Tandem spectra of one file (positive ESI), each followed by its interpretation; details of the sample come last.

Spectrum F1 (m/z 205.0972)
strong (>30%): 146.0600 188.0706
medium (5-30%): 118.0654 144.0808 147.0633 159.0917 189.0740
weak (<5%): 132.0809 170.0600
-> Putatively Tryptophan (C11H12N2O2, [M+H]+): c1[nH]c2ccccc2c1CC(N)C(=O)O Could also be O=C(O)CNCc1c[nH]c2ccccc12. Class: Organoheterocyclic compounds / Indoles and derivatives. Eluted at 1.0 min.
Peak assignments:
- 188.0706 = C11H10NO2+ (loss of NH3)
- 170.0600 = C11H8NO+ (loss of H2O + NH3)
- 159.0917 = C10H11N2+ (loss of CH2O2)
- 146.0600 = C9H8NO+ (loss of C2H5NO)
- 144.0808 = C10H10N+ (loss of CH3NO2)
- 132.0809 = C9H10N+ (loss of C2H3NO2)
- 118.0654 = C8H8N+ (loss of C3H5NO2)

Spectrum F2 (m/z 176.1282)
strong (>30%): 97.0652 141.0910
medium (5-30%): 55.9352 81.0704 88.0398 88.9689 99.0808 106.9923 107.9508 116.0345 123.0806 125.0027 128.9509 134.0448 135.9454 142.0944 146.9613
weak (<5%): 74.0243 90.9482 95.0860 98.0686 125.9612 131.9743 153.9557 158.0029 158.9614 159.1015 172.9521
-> Composition C8H18NO3+; not identified further. Confidence 1.00. Eluted at 1.1 min.
Peak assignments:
- 141.0910 = C8H13O2+ (loss of H2O + NH3)
- 123.0806 = C8H11O+ (loss of 2 H2O + NH3)
- 99.0808 = C6H11O+ (loss of C2H7NO2)
- 97.0652 = C6H9O+ (loss of C2H9NO2)
- 95.0860 = C7H11+ (loss of CH7NO3)
- 81.0704 = C6H9+ (loss of C2H9NO3)

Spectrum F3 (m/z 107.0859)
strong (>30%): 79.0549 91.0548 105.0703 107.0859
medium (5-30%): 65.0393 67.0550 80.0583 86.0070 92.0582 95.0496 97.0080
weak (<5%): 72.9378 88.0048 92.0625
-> Composition C8H11+; not identified further. Confidence 1.00. Eluted at 1.0 min.
Peak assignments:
- 107.0859 = C8H11+ precursor
- 91.0548 = C7H7+ (loss of CH4)
- 79.0549 = C6H7+ (loss of C2H4)
- 67.0550 = C5H7+ (loss of C3H4)
- 65.0393 = C5H5+ (loss of C3H6)
Ranked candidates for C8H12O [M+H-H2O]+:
- 2,5-dimethylcyclohexa-2,4-dien-1-ol, CC1=CC=C(C)C(O)C1: 7%
- 1,5-dimethylcyclohexa-2,4-dien-1-ol, CC1=CC=CC(C)(O)C1: 6%
- 1,4-dimethylcyclohexa-2,4-dien-1-ol, CC1=CCC(C)(O)C=C1: 5%
- not listed: 82%

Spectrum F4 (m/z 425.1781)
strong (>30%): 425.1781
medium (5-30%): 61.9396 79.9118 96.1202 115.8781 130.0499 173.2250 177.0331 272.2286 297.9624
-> Not annotated. Eluted at 1.0 min.

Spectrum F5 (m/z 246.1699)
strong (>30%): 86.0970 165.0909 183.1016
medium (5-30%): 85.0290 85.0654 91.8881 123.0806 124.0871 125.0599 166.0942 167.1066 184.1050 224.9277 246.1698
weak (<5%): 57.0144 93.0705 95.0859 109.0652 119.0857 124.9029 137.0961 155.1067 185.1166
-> Composition C12H24NO4+; not identified further. Confidence 0.98. Eluted at 1.8 min.
Peak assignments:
- 246.1698 = C12H24NO4+ precursor
- 183.1016 = C10H15O3+ (loss of C2H9NO)
- 167.1066 = C10H15O2+ (loss of C2H9NO2)
- 165.0909 = C10H13O2+ (loss of C2H11NO2)
- 155.1067 = C9H15O2+ (loss of C3H9NO2)
- 137.0961 = C9H13O+ (loss of C3H11NO3)
- 125.0599 = C7H9O2+ (loss of C5H15NO2)
- 123.0806 = C8H11O+ (loss of C4H13NO3)
- 95.0859 = C7H11+ (loss of C5H13NO4)
- 85.0654 = C5H9O+ (loss of C7H15NO3)
- 85.0290 = C4H5O2+ (loss of C8H19NO2)

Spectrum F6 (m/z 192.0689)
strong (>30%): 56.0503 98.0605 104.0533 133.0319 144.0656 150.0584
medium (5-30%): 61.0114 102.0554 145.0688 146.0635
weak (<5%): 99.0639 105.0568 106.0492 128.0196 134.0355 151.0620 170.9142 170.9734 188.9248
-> [M+H]+, C7H13NO3S, CC(=O)NC(CCSC)C(=O)O, N-acetyl-dl-methionine [level 2] Could also be CCCC(=O)NC(CS)C(=O)O. (Organic acids and derivatives / Carboxylic acids and derivatives). Eluted at 1.1 min.
Peak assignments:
- 150.0584 = C5H12NO2S+ (loss of C2H2O)
- 146.0635 = C6H12NOS+ (loss of CH2O2)
- 144.0656 = C6H10NO3+ (loss of CH4S)
- 133.0319 = C5H9O2S+ (loss of C2H5NO)
- 104.0533 = C4H10NS+ (loss of C3H4O3)
- 102.0554 = C4H8NO2+ (loss of C3H6OS)
- 98.0605 = C5H8NO+ (loss of C2H6O2S)
- 61.0114 = C2H5S+ (loss of C5H9NO3)
- 56.0503 = C3H6N+ (loss of C4H8O3S)

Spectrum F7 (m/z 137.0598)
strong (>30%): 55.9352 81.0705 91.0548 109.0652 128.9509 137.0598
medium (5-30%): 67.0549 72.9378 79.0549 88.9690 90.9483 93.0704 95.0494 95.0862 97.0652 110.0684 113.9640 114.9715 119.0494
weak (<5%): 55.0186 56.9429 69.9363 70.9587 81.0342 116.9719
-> Composition C8H9O2+; not identified further. Confidence 1.00. Eluted at 1.4 min.
Peak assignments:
- 137.0598 = C8H9O2+ precursor
- 119.0494 = C8H7O+ (loss of H2O)
- 109.0652 = C7H9O+ (loss of CO)
- 95.0494 = C6H7O+ (loss of C2H2O)
- 93.0704 = C7H9+ (loss of CO2)
- 91.0548 = C7H7+ (loss of CH2O2)
- 81.0705 = C6H9+ (loss of C2O2)
- 81.0342 = C5H5O+ (loss of C3H4O)
- 79.0549 = C6H7+ (loss of C2H2O2)
- 67.0549 = C5H7+ (loss of C3H2O2)
- 55.0186 = C3H3O+ (loss of C5H6O)

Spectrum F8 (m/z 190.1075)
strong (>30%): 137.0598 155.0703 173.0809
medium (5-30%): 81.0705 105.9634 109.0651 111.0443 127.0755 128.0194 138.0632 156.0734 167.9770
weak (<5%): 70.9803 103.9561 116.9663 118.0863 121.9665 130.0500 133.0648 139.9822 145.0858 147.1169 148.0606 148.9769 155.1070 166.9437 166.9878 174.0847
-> C8H16NO4+; most likely C8H12O4 as [M+NH4]+. No structure assigned. Confidence 0.95. Eluted at 1.4 min.
Peak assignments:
- 173.0809 = C8H13O4+ (loss of NH3)
- 155.0703 = C8H11O3+ (loss of H2O + NH3)
- 145.0858 = C7H13O3+ (loss of CH3NO)
- 137.0598 = C8H9O2+ (loss of 2 H2O + NH3)
- 127.0755 = C7H11O2+ (loss of CH5NO2)
- 111.0443 = C6H7O2+ (loss of C2H9NO2)
- 109.0651 = C7H9O+ (loss of CH7NO3)
- 81.0705 = C6H9+ (loss of C2H7NO4)

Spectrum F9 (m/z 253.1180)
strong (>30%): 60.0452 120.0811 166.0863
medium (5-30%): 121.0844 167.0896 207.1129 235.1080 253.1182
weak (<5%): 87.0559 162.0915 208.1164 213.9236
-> Neutral formula C12H16N2O4 ([M+H]+); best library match Ser-phe, SMILES c1ccccc1CC(NC(=O)C(N)CO)C(=O)O. A positional isomer or stereoisomer could give the same spectrum. Compound class: Organic acids and derivatives > Carboxylic acids and derivatives. Eluted at 0.8 min.
Peak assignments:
- 253.1182 = C12H17N2O4+ precursor
- 235.1080 = C12H15N2O3+ (loss of H2O)
- 207.1129 = C11H15N2O2+ (loss of CH2O2)
- 166.0863 = C9H12NO2+ (piece *NC(Cc1ccccc1)C(=O)O)
- 162.0915 = C10H12NO+ (loss of C2H5NO3)
- 120.0811 = C8H10N+ phenylalanine immonium
- 87.0559 = C3H7N2O+ (loss of C9H10O3)
- 60.0452 = C2H6NO+ (loss of C10H11NO3)

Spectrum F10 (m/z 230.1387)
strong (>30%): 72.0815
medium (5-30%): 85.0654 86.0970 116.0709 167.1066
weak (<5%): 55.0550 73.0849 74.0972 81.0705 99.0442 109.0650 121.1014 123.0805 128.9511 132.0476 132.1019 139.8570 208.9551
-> C11H20NO4+; most likely C11H19NO4 as [M+H]+. No structure assigned. Likely class: Carboxylic acids and derivatives. Confidence 0.92. Eluted at 1.1 min.
Peak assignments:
- 167.1066 = C10H15O2+ (loss of CH5NO2)
- 116.0709 = C5H10NO2+ (loss of C6H10O2)
- 86.0970 = C5H12N+ (loss of C6H8O4)
- 85.0654 = C5H9O+ (loss of C6H11NO3)
- 72.0815 = C4H10N+ (loss of C7H10O4)
- 55.0550 = C4H7+ (loss of C7H13NO4)

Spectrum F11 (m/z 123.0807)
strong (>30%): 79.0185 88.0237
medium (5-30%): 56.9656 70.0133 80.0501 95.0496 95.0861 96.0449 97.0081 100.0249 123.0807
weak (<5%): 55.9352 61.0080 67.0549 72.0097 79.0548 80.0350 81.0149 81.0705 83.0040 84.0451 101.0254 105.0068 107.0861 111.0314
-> C8H11O+; most likely C8H10O as [M+H]+. No structure assigned. Confidence 0.97. Eluted at 1.5 min.
Peak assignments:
- 123.0807 = C8H11O+ precursor
- 95.0861 = C7H11+ (loss of CO)
- 95.0496 = C6H7O+ (loss of C2H4)
- 81.0705 = C6H9+ (loss of C2H2O)
- 79.0548 = C6H7+ (loss of C2H4O)
- 79.0185 = C5H3O+ (loss of C3H8)
- 67.0549 = C5H7+ (loss of C3H4O)

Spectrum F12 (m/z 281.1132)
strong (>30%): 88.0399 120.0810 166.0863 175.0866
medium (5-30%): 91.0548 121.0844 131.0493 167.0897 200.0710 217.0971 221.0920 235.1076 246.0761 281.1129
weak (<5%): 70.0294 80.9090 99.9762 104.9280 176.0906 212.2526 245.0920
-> C13H16N2O5, seen as [M+H]+. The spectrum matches Asp-Phe, NC(CC(=O)O)C(O)=NC(Cc1ccccc1)C(=O)O (MSI level 2). (Carboxylic acids and derivatives). Eluted at 1.1 min.
Peak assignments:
- 281.1129 = C13H17N2O5+ precursor
- 246.0761 = C13H12NO4+ (loss of H2O + NH3)
- 245.0920 = C13H13N2O3+ (loss of 2 H2O)
- 235.1076 = C12H15N2O3+ (loss of CH2O2)
- 221.0920 = C11H13N2O3+ (piece *C(N)C(O)=NC(Cc1ccccc1)C(=O)O)
- 217.0971 = C12H13N2O2+ (loss of CH2O2 + H2O)
- 200.0710 = C12H10NO2+ (loss of CH7NO3)
- 175.0866 = C10H11N2O+ (loss of C3H6O4)
- 166.0863 = C9H12NO2+ (loss of C4H5NO3)
- 131.0493 = C9H7O+ (loss of C4H10N2O4)
- 120.0810 = C8H10N+ phenylalanine immonium
- 91.0548 = C7H7+ benzyl/tropylium
- 88.0399 = C3H6NO2+ (loss of C10H11NO3)
- 70.0294 = C3H4NO+

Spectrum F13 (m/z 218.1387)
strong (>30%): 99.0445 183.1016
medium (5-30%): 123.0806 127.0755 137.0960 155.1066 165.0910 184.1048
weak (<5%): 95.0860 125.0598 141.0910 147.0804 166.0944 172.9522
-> C10H20NO4+; most likely C10H16O4 as [M+NH4]+. No structure assigned. Confidence 0.99. Eluted at 1.7 min.
Peak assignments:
- 183.1016 = C10H15O3+ (loss of H2O + NH3)
- 165.0910 = C10H13O2+ (loss of 2 H2O + NH3)
- 155.1066 = C9H15O2+ (loss of CH5NO2)
- 141.0910 = C8H13O2+ (loss of C2H7NO2)
- 137.0960 = C9H13O+ (loss of CH7NO3)
- 127.0755 = C7H11O2+ (loss of C3H9NO2)
- 125.0598 = C7H9O2+ (loss of C3H11NO2)
- 123.0806 = C8H11O+ (loss of C2H9NO3)
- 99.0445 = C5H7O2+ (loss of C5H13NO2)
Ranked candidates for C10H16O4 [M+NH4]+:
- 6,9-dioxo-decanoic acid, CC(=O)CCC(=O)CCCCC(=O)O: 18%
- not listed: 82%

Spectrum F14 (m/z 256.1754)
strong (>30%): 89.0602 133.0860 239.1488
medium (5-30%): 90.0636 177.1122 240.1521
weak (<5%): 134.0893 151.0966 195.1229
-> C10H22O6, seen as [M+NH4]+; assigned to pentaethylene glycol, OCCOCCOCCOCCOCCO. Likely class: Organooxygen compounds. Confidence 0.91. Eluted at 1.0 min.
Peak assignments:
- 239.1488 = C10H23O6+ (loss of NH3)
- 177.1122 = C8H17O4+ (piece *CCOCCOCCOCCO)
- 151.0966 = C6H15O4+ (piece *OCCOCCOCCO)
- 133.0860 = C6H13O3+ (piece *CCOCCOCCO)
- 89.0602 = C4H9O2+ (piece *CCOCCO)
Ranked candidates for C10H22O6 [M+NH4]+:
- pentaethylene glycol, OCCOCCOCCOCCOCCO: 91%
- not listed: 9%

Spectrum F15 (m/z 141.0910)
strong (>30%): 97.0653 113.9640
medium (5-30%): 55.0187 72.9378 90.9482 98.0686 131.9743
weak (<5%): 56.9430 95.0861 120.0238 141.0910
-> Composition C8H13O2+; not identified further. Confidence 1.00. Eluted at 1.2 min.
Peak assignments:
- 141.0910 = C8H13O2+ precursor
- 97.0653 = C6H9O+ (loss of C2H4O)
- 55.0187 = C3H3O+ (loss of C5H10O)
Ranked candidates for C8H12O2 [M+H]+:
- ethenyl hex-2-enoate, C=COC(=O)C=CCCC: 23%
- 6-ethenoxyhex-1-en-3-one, C=COCCCC(=O)C=C: 7%
- CCCC=CC(=O)CC=O (in silico): 5%
- 5-oxooct-6-enal, CC=CC(=O)CCCC=O: 4%
- ethenyl 4-methylpent-2-enoate, C=COC(=O)C=CC(C)C: 4%
- not listed: 57%

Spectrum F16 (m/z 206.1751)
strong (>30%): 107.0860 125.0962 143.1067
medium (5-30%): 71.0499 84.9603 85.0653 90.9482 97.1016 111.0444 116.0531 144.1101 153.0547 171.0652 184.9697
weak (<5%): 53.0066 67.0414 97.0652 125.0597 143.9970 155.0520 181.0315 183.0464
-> C10H24NO3+; most likely C10H20O3 as [M+NH4]+. No structure assigned. Confidence 0.96. Eluted at 0.9 min.
Peak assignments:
- 143.1067 = C8H15O2+ (loss of C2H9NO)
- 125.0962 = C8H13O+ (loss of C2H11NO2)
- 107.0860 = C8H11+ (loss of C2H13NO3)
- 97.1016 = C7H13+ (loss of C3H11NO3)
- 97.0652 = C6H9O+ (loss of C4H15NO2)
- 85.0653 = C5H9O+ (loss of C5H15NO2)
- 71.0499 = C4H7O+ (loss of C6H17NO2)

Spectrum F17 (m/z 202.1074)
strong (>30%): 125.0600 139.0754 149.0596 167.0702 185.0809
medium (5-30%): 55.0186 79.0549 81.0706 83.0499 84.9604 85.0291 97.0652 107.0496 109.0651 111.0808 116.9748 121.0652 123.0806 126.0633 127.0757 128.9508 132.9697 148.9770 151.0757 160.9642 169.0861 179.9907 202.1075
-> Composition C9H16NO4+; not identified further. Confidence 0.99. Eluted at 1.0 min.
Peak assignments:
- 202.1075 = C9H16NO4+ precursor
- 185.0809 = C9H13O4+ (loss of NH3)
- 167.0702 = C9H11O3+ (loss of H2O + NH3)
- 149.0596 = C9H9O2+ (loss of 2 H2O + NH3)
- 139.0754 = C8H11O2+ (loss of CH5NO2)
- 127.0757 = C7H11O2+ (loss of C2H5NO2)
- 125.0600 = C7H9O2+ (loss of C2H7NO2)
- 123.0806 = C8H11O+ (loss of CH5NO3)
- 121.0652 = C8H9O+ (loss of CH7NO3)
- 111.0808 = C7H11O+ (loss of C2H5NO3)
- 109.0651 = C7H9O+ (loss of C2H7NO3)
- 107.0496 = C7H7O+ (loss of C2H9NO3)
- 97.0652 = C6H9O+ (loss of C3H7NO3)
- 85.0291 = C4H5O2+ (loss of C5H11NO2)
- 83.0499 = C5H7O+ (loss of C4H9NO3)
- 81.0706 = C6H9+ (loss of C3H7NO4)
- 79.0549 = C6H7+ (loss of C3H9NO4)
- 55.0186 = C3H3O+ (loss of C6H13NO3)

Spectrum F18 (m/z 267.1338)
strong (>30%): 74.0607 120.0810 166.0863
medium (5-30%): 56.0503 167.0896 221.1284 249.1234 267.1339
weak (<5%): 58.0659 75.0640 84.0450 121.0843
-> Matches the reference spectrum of H-Thr-Phe-OH. Formula C13H18N2O4, ion [M+H]+, structure CC(O)C(N)C(=O)NC(Cc1ccccc1)C(=O)O. Compound class: Carboxylic acids and derivatives. Eluted at 1.0 min.
Peak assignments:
- 267.1339 = C13H19N2O4+ precursor
- 249.1234 = C13H17N2O3+ (loss of H2O)
- 221.1284 = C12H17N2O2+ (loss of CH2O2)
- 166.0863 = C9H12NO2+ (piece *NC(Cc1ccccc1)C(=O)O)
- 120.0810 = C8H10N+ phenylalanine immonium
- 84.0450 = C4H6NO+ (loss of C9H13NO3)
- 74.0607 = C3H8NO+ (loss of C10H11NO3)
- 58.0659 = C3H8N+
- 56.0503 = C3H6N+

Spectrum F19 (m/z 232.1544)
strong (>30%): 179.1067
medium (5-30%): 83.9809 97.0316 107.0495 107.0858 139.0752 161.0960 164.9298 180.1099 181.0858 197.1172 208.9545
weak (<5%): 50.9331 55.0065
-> C11H22NO4+; most likely C11H18O4 as [M+NH4]+. No structure assigned. Confidence 0.97. Eluted at 1.8 min.
Peak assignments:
- 197.1172 = C11H17O3+ (loss of H2O + NH3)
- 179.1067 = C11H15O2+ (loss of 2 H2O + NH3)
- 161.0960 = C11H13O+ (loss of H9NO3)
- 139.0752 = C8H11O2+ (loss of C3H11NO2)
- 107.0858 = C8H11+ (loss of C3H11NO4)
- 107.0495 = C7H7O+ (loss of C4H15NO3)

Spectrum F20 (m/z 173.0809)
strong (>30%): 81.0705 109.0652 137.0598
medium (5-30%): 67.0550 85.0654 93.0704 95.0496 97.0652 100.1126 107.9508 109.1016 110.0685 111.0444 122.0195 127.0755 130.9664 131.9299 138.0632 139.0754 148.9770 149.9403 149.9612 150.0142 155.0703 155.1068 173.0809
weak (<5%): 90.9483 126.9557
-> Composition C8H13O4+; not identified further. Confidence 1.00. Eluted at 1.4 min.
Peak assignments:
- 173.0809 = C8H13O4+ precursor
- 155.0703 = C8H11O3+ (loss of H2O)
- 137.0598 = C8H9O2+ (loss of 2 H2O)
- 127.0755 = C7H11O2+ (loss of CH2O2)
- 111.0444 = C6H7O2+ (loss of C2H6O2)
- 109.0652 = C7H9O+ (loss of CH2O2 + H2O)
- 97.0652 = C6H9O+ (loss of C2H4O3)
- 95.0496 = C6H7O+ (loss of C2H6O3)
- 93.0704 = C7H9+ (loss of CH4O4)
- 85.0654 = C5H9O+ (loss of C3H4O3)
- 81.0705 = C6H9+ (loss of C2H4O4)
- 67.0550 = C5H7+ (loss of C3H6O4)

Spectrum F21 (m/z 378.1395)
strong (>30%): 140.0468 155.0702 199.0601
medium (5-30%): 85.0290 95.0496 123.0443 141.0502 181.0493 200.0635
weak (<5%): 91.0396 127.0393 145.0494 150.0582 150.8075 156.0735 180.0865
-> [M+NH4]+ of C15H20O10: Glucosyringic acid, COc1cc(C(=O)O)cc(OC)c1OC1OC(CO)C(O)C(O)C1O, or an isomer much like it. Likely class: Tannins. Confidence 0.94. Eluted at 1.0 min.
Peak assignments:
- 199.0601 = C9H11O5+ (loss of C6H13NO5)
- 181.0493 = C9H9O4+ (loss of C6H15NO6)
- 155.0702 = C8H11O3+
- 140.0468 = C7H8O3+•
- 123.0443 = C7H7O2+
- 95.0496 = C6H7O+
- 85.0290 = C4H5O2+
Ranked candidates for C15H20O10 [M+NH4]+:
- Glucosyringic acid, COc1cc(C(=O)O)cc(OC)c1OC1OC(CO)C(O)C(O)C1O: 40%
- Benzoic acid + 1O, 2MeO, O-Hex, COc1cc(C(=O)OC2OC(CO)C(O)C(O)C2O)cc(OC)c1O: 12%
- not listed: 48%

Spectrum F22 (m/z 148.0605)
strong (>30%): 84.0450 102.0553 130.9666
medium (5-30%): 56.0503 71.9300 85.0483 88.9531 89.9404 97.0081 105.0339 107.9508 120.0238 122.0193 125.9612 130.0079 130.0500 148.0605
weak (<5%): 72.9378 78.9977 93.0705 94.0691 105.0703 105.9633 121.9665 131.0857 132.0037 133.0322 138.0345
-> C5H9NO4, seen as [M+H]+; assigned to glutamic acid, NC(CCC(=O)O)C(=O)O. Likely class: Carboxylic acids and derivatives. Confidence 0.94. Eluted at 1.2 min.
Peak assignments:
- 148.0605 = C5H10NO4+ precursor
- 130.0500 = C5H8NO3+ (loss of H2O)
- 102.0553 = C4H8NO2+ (loss of CH2O2)
- 84.0450 = C4H6NO+ (loss of CH2O2 + H2O)
- 56.0503 = C3H6N+ (loss of C2H4O4)
Ranked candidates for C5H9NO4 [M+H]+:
- glutamic acid, NC(CCC(=O)O)C(=O)O: 94%
- not listed: 6%

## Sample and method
Source: Homo sapiens
MS platform: Q Exactive
Study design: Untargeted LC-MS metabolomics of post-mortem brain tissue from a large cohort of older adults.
Run details: material: brain tissue
Dataset: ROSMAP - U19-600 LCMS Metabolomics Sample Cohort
Keywords: brain
